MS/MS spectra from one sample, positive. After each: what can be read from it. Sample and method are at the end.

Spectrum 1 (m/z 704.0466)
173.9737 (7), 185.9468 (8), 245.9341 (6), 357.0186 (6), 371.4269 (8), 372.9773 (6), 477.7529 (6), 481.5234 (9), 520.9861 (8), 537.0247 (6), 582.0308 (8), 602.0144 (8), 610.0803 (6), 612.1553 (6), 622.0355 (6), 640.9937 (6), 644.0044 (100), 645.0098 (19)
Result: Formula C20H22FN5O18S2 ([M+H]+), rings plus double bonds: 12. No structure assigned. It comes off at 1.4 min.
Assigned peaks: 610.0803: C20H21FN3O18+ loss of H2N2S2; 640.9937: C18H17N4O18S2+ loss of C2H6FN; 644.0044: C17H18N5O18S2+ loss of C3H5F

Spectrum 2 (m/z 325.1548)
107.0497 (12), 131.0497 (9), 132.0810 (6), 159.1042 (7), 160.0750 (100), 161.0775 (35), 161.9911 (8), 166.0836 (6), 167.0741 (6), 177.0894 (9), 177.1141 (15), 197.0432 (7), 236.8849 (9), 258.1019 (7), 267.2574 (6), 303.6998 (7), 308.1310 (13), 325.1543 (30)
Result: C19H21N2O3+; most likely C19H20N2O3 as [M+H]+. No structure assigned. Likely class: Indoles and derivatives. It comes off at 3.0 min.
Assigned peaks: 107.0497: C7H7O+; 131.0497: C9H7O+; 132.0810: C9H10N+; 160.0750: C10H10NO+; 325.1543: C19H21N2O3+ precursor
Structure candidates for C19H20N2O3 [M+H]+, most likely first: O=C(CCc1ccc(O)cc1)NCCc1c[nH]c2ccc(O)cc12 43%; something else 57%

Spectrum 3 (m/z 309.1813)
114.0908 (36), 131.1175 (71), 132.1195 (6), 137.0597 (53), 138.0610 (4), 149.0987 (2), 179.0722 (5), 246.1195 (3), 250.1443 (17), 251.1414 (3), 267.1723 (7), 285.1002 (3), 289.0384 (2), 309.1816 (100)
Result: C16H25N2O4+; most likely C16H24N2O4 as [M+H]+. No structure assigned. Likely class: Phenols. It comes off at 2.3 min.
Assigned peaks: 114.0908: C6H12NO+; 131.1175: C6H15N2O+; 137.0597: C8H9O2+; 309.1816: C16H25N2O4+ precursor
Structure candidates for C16H24N2O4 [M+H]+, most likely first: COc1cc(CCC(=O)NCCCCNC(C)=O)ccc1O (in silico) 22%; something else 78%

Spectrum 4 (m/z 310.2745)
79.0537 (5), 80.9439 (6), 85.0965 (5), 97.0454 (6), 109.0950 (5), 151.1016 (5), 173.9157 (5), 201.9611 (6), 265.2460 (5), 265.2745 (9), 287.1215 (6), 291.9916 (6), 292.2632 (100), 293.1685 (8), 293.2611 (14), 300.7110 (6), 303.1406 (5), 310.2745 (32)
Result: Ion formula C19H36NO2+; adduct and structure open. It comes off at 6.4 min.
Assigned peaks: 79.0537: C6H7+; 292.2632: C19H34NO+ loss of H2O; 310.2745: C19H36NO2+ precursor

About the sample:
Source: Homo sapiens
Mass spectrometer: impact
Clinical group: healthy
Method: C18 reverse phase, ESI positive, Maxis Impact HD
Extract: ethanol-water (9:1)
Material: feces
Time: day 12
Project: Malawi Legume Study
